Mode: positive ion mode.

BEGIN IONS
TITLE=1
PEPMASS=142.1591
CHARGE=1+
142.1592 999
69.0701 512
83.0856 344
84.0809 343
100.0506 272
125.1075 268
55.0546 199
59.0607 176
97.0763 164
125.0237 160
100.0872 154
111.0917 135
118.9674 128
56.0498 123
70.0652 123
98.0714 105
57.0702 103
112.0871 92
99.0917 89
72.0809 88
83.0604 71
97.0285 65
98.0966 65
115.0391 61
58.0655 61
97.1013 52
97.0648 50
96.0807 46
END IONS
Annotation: Composition C9H20N+; not identified further. (p = 0.97). Eluted at 11.7 min.
Peaks:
m/z 55.0546 C4H7+
m/z 56.0498 C3H6N+
m/z 57.0702 C4H9+
m/z 58.0655 C3H8N+
m/z 69.0701 C5H9+
m/z 70.0652 C4H8N+
m/z 72.0809 C4H10N+
m/z 83.0856 C6H11+
m/z 84.0809 C5H10N+
m/z 97.1013 C7H13+
m/z 98.0966 C6H12N+
m/z 142.1592 C9H20N+ precursor

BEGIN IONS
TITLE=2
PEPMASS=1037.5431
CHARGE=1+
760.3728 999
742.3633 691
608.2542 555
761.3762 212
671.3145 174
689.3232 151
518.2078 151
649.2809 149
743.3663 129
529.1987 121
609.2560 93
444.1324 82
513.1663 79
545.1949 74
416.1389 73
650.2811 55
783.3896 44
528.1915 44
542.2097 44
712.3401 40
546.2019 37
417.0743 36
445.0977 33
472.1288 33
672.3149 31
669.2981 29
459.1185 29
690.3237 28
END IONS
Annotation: Unknown. Eluted at 10.8 min.

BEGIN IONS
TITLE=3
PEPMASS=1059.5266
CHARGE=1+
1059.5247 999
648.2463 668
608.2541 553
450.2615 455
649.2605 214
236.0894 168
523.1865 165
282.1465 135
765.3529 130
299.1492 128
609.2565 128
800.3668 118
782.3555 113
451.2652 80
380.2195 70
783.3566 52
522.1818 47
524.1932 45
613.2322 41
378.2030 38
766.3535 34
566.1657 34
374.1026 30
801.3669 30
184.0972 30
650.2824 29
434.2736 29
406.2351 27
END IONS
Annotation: Unassigned. Eluted at 11.5 min.

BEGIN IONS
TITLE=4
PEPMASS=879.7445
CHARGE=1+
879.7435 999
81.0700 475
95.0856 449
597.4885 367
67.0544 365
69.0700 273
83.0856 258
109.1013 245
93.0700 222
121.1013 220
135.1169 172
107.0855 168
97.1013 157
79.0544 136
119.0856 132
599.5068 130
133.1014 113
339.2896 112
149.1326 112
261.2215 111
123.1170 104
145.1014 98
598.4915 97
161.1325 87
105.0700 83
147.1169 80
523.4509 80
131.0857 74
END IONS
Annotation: C57H99O6+; most likely C57H98O6 as [M+H]+. No structure assigned. (p = 0.90). Eluted at 11.1 min.
Peaks:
m/z 67.0544 C5H7+
m/z 69.0700 C5H9+
m/z 79.0544 C6H7+
m/z 81.0700 C6H9+
m/z 83.0856 C6H11+
m/z 93.0700 C7H9+
m/z 95.0856 C7H11+
m/z 97.1013 C7H13+
m/z 105.0700 C8H9+
m/z 107.0855 C8H11+
m/z 109.1013 C8H13+
m/z 119.0856 C9H11+
m/z 123.1170 C9H15+
m/z 131.0857 C10H11+
m/z 133.1014 C10H13+
m/z 135.1169 C10H15+
m/z 145.1014 C11H13+
m/z 147.1169 C11H15+
m/z 149.1326 C11H17+
m/z 161.1325 C12H17+
m/z 261.2215 C18H29O+
m/z 339.2896 C21H39O3+
m/z 523.4509 C36H59O2+
m/z 597.4885 C39H65O4+
m/z 879.7435 C57H99O6+ precursor

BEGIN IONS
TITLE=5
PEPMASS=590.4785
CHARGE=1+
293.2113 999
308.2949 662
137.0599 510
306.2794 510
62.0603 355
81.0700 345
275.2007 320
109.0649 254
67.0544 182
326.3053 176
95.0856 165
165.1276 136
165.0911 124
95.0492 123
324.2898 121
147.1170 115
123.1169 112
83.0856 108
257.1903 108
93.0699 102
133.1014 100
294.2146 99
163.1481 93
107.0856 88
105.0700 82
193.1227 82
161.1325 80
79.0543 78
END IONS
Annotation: Tentative composition C36H64NO5+. This ion alone may not settle the call. (p = 0.67). Eluted at 9.9 min.
Peaks:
m/z 67.0544 C5H7+
m/z 79.0543 C6H7+
m/z 81.0700 C6H9+
m/z 83.0856 C6H11+
m/z 93.0699 C7H9+
m/z 95.0492 C6H7O+
m/z 95.0856 C7H11+
m/z 105.0700 C8H9+
m/z 107.0856 C8H11+
m/z 109.0649 C7H9O+
m/z 123.1169 C9H15+
m/z 133.1014 C10H13+
m/z 137.0599 C8H9O2+
m/z 147.1170 C11H15+
m/z 161.1325 C12H17+
m/z 163.1481 C12H19+
m/z 165.0911 C10H13O2+
m/z 165.1276 C11H17O+
m/z 193.1227 C12H17O2+
m/z 257.1903 C18H25O+
m/z 275.2007 C18H27O2+
m/z 293.2113 C18H29O3+
m/z 306.2794 C20H36NO+
m/z 308.2949 C20H38NO+
m/z 324.2898 C20H38NO2+
m/z 326.3053 C20H40NO2+

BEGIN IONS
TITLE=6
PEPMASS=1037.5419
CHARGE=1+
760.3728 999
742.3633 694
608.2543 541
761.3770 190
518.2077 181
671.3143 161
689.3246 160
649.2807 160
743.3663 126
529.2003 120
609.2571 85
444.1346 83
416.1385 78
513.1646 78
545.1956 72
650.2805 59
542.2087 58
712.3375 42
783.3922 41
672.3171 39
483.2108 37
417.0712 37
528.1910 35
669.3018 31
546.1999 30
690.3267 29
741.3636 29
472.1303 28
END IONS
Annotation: Unknown. Eluted at 11.4 min.

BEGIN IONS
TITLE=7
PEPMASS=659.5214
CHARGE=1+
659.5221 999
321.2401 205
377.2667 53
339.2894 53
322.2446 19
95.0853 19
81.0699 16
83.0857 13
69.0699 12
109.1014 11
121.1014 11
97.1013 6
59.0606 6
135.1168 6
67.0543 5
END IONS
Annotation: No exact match. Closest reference: DG 36:2 ([M+Na]+ 643.5272), shifted by +15.9949 (+O). Ion C39H72NaO6+, neutral C39H72O6. The formula is firmer than the structure. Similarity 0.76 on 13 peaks. Eluted at 11.0 min.
Peaks:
m/z 67.0543 C5H7+
m/z 69.0699 C5H9+
m/z 81.0699 C6H9+
m/z 83.0857 C6H11+
m/z 95.0853 C7H11+
m/z 97.1013 C7H13+
m/z 109.1014 C8H13+
m/z 135.1168 C10H15+
m/z 321.2401 C18H34NaO3+
m/z 339.2894 C21H39O3+
m/z 377.2667 C21H38NaO4+
m/z 659.5221 C39H72NaO6+ precursor

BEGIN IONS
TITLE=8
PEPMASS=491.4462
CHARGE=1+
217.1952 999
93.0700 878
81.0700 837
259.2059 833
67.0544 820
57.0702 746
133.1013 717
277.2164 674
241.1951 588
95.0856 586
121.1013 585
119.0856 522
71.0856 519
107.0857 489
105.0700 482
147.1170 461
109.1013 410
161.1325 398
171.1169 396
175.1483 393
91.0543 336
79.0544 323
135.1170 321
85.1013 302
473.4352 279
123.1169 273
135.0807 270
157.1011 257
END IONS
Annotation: C32H59O3+; most likely C32H58O3 as [M+H]+. No structure assigned. (p = 0.81). Eluted at 9.9 min.
Peaks:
m/z 57.0702 C4H9+
m/z 67.0544 C5H7+
m/z 71.0856 C5H11+
m/z 79.0544 C6H7+
m/z 81.0700 C6H9+
m/z 85.1013 C6H13+
m/z 91.0543 C7H7+
m/z 93.0700 C7H9+
m/z 95.0856 C7H11+
m/z 105.0700 C8H9+
m/z 107.0857 C8H11+
m/z 109.1013 C8H13+
m/z 119.0856 C9H11+
m/z 123.1169 C9H15+
m/z 133.1013 C10H13+
m/z 135.0807 C9H11O+
m/z 135.1170 C10H15+
m/z 147.1170 C11H15+
m/z 157.1011 C12H13+
m/z 161.1325 C12H17+
m/z 171.1169 C13H15+
m/z 175.1483 C13H19+
m/z 217.1952 C16H25+
m/z 241.1951 C18H25+
m/z 259.2059 C18H27O+
m/z 277.2164 C18H29O2+
m/z 473.4352 C32H57O2+

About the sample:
Species: Alternaria
Mass spectrometer: Q Exactive
Method: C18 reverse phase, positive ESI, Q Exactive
Time: 3 weeks
Material: fungal culture extract
Extract: ethyl acetate
Study: Chemical and Genetic Fungal Diversity
Tags: LCMS, ALTERNARIA
